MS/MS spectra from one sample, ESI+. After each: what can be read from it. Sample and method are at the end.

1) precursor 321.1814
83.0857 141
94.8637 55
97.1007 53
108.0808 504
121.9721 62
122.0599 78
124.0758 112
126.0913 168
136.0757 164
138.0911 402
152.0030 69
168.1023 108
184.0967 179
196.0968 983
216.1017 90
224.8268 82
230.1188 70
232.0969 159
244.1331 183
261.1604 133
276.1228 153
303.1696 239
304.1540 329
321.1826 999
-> Ion formula C17H25N2O4+; adduct and structure open. Retention 148 s.
Peaks:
  83.0857 C6H11+
  97.1007 C7H13+
  108.0808 C7H10N+
  122.0599 C7H8NO+
  124.0758 C7H10NO+
  126.0913 C7H12NO+
  136.0757 C8H10NO+
  138.0911 C8H12NO+
  168.1023 C9H14NO2+
  184.0967 C9H14NO3+
  196.0968 C10H14NO3+
  216.1017 C13H14NO2+
  232.0969 C13H14NO3+ (loss of C4H11NO)
  244.1331 C15H18NO2+ (loss of C2H7NO2)
  261.1604 C15H21N2O2+ (loss of C2H4O2)
  276.1228 C15H18NO4+ (loss of C2H7N)
  303.1696 C17H23N2O3+ (loss of H2O)
  304.1540 C17H22NO4+ (loss of NH3)
  321.1826 precursor

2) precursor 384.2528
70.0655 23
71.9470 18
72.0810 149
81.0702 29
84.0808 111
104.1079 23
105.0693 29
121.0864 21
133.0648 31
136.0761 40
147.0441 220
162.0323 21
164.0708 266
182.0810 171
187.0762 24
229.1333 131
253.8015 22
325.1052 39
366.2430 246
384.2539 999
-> Tentative composition C24H34NO3+. Retention 151 s.
Candidates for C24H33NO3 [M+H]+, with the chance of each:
  CCCCCCC(=Cc1ccccc1)CN(C)CC(O)c1ccc(O)c(O)c1 0.24
  none of these 0.76
Peaks:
  70.0655 C4H8N+
  72.0810 C4H10N+
  81.0702 C6H9+
  84.0808 C5H10N+
  104.1079 C5H14NO+
  105.0693 C8H9+
  133.0648 C9H9O+
  136.0761 C8H10NO+
  147.0441 C9H7O2+
  164.0708 C9H10NO2+
  182.0810 C9H12NO3+
  187.0762 C12H11O2+
  366.2430 C24H32NO2+ (loss of H2O)
  384.2539 precursor

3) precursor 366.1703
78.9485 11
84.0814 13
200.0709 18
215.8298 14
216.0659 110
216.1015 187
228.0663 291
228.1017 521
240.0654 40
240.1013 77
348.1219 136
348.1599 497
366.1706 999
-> Ion formula C22H24NO4+; adduct and structure open. Retention 152 s.
Peaks:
  216.0659 C12H10NO3+
  216.1015 C13H14NO2+
  228.0663 C13H10NO3+
  228.1017 C14H14NO2+
  240.0654 C14H10NO3+
  240.1013 C15H14NO2+
  348.1599 C22H22NO3+ (loss of H2O)
  366.1706 precursor

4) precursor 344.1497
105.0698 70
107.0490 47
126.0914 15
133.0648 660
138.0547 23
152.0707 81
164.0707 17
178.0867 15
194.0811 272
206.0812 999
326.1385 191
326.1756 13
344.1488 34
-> Likely formula C19H21NO5 ([M+H]+, ion C19H22NO5+). Retention 154 s.
Peaks:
  105.0698 C8H9+
  107.0490 C7H7O+
  133.0648 C9H9O+
  152.0707 C8H10NO2+
  194.0811 C10H12NO3+
  206.0812 C11H12NO3+
  326.1385 C19H20NO4+ (loss of H2O)
  344.1488 precursor

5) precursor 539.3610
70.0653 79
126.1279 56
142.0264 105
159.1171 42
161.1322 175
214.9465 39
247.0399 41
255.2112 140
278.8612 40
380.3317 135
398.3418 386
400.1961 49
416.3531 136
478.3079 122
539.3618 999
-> C29H51N2O5P, [M+H]+: CC1CCC2(NC1)OC1CC3C4CCC5CC(OP(=O)(O)OCCN)CCC5(C)C4CCC3(C)C1C2C or an isomer (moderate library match). Retention 155 s.
Peaks:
  70.0653 C4H8N+
  126.1279 C8H16N+
  142.0264 C2H9NO4P+
  159.1171 C12H15+
  161.1322 C12H17+
  255.2112 C19H27+
  380.3317 C27H42N+
  398.3418 C27H44NO+
  416.3531 C27H46NO2+
  478.3079 C27H45NO4P+ (loss of C2H7NO)
  539.3618 precursor

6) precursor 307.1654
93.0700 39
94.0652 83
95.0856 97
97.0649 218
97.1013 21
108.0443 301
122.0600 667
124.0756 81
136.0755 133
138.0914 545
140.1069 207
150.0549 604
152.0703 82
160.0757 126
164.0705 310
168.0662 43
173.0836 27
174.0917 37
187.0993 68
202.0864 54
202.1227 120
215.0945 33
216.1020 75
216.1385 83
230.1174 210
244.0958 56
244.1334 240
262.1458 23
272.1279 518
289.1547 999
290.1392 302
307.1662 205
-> Ion formula C16H23N2O4+; adduct and structure open. Retention 156 s.
Peaks:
  94.0652 C6H8N+
  95.0856 C7H11+
  97.0649 C6H9O+
  108.0443 C6H6NO+
  122.0600 C7H8NO+
  124.0756 C7H10NO+
  136.0755 C8H10NO+
  138.0914 C8H12NO+
  140.1069 C8H14NO+
  150.0549 C8H8NO2+
  152.0703 C8H10NO2+
  160.0757 C10H10NO+
  164.0705 C9H10NO2+
  168.0662 C8H10NO3+
  202.0864 C12H12NO2+
  202.1227 C13H16NO+
  216.1020 C13H14NO2+ (loss of C3H9NO2)
  216.1385 C14H18NO+ (loss of C2H5NO3)
  230.1174 C14H16NO2+ (loss of C2H7NO2)
  244.1334 C15H18NO2+ (loss of CH5NO2)
  272.1279 C16H18NO3+ (loss of H2O + NH3)
  289.1547 C16H21N2O3+ (loss of H2O)
  290.1392 C16H20NO4+ (loss of NH3)
  307.1662 precursor

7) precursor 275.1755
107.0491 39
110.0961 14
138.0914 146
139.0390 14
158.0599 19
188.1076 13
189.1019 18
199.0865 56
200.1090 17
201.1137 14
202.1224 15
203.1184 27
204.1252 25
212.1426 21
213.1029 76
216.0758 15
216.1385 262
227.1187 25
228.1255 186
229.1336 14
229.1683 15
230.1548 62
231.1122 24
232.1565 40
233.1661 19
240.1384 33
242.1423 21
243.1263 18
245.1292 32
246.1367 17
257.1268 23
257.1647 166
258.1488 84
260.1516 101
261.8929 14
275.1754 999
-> Ion formula C16H23N2O2+; adduct and structure open. Retention 156 s.
Peaks:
  107.0491 C7H7O+
  110.0961 C7H12N+
  138.0914 C8H12NO+
  158.0599 C10H8NO+
  188.1076 C12H14NO+ (loss of C4H9NO)
  189.1019 C11H13N2O+ (loss of C5H10O)
  202.1224 C13H16NO+ (loss of C3H7NO)
  203.1184 C12H15N2O+ (loss of C4H8O)
  212.1426 C15H18N+ (loss of CH5NO2)
  213.1029 C13H13N2O+ (loss of C3H10O)
  216.1385 C14H18NO+ (loss of C2H5NO)
  227.1187 C14H15N2O+ (loss of C2H8O)
  228.1255 C14H16N2O+•
  229.1336 C14H17N2O+ (loss of C2H6O)
  230.1548 C15H20NO+ (loss of CH3NO)
  231.1122 C13H15N2O2+ (loss of C3H8)
  232.1565 C14H20N2O+•
  240.1384 C16H18NO+ (loss of H2O + NH3)
  245.1292 C14H17N2O2+ (loss of C2H6)
  257.1647 C16H21N2O+ (loss of H2O)
  258.1488 C16H20NO2+ (loss of NH3)
  260.1516 C15H20N2O2+•
  275.1754 precursor

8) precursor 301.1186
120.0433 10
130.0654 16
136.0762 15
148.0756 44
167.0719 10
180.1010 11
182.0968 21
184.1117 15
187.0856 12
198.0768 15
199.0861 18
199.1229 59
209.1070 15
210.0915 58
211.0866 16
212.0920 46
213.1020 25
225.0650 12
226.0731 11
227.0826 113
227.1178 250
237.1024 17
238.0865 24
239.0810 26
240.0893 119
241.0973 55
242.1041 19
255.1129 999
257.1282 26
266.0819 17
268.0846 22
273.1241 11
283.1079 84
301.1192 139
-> Likely formula C16H16N2O4 ([M+H]+, ion C16H17N2O4+). Retention 157 s.
Peaks:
  148.0756 C9H10NO+
  199.1229 C13H15N2+
  210.0915 C14H12NO+ (loss of C2H5NO3)
  212.0920 C10H14NO4+ (loss of C6H3N)
  227.1178 C14H15N2O+ (loss of C2H2O3)
  240.0893 C14H12N2O2+•
  241.0973 C14H13N2O2+ (loss of C2H4O2)
  255.1129 C15H15N2O2+ (loss of CH2O2)
  283.1079 C16H15N2O3+ (loss of H2O)
  301.1192 precursor

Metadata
Organisms in the study include: Homo sapiens, Solanum lycopersicum
Mass spectrometer: Q Exactive
Study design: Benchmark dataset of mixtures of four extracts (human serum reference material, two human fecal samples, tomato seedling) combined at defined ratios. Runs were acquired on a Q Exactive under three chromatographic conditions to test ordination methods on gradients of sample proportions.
Extract: 70/30 methanol/water, SPE
Material: mixture of extracts
Group: mixture percent fecal 1_fecal 2_tomato_serum: 50_50_0_0
Method: C18-polar chromatography, positive mode, Q Exactive
Dataset: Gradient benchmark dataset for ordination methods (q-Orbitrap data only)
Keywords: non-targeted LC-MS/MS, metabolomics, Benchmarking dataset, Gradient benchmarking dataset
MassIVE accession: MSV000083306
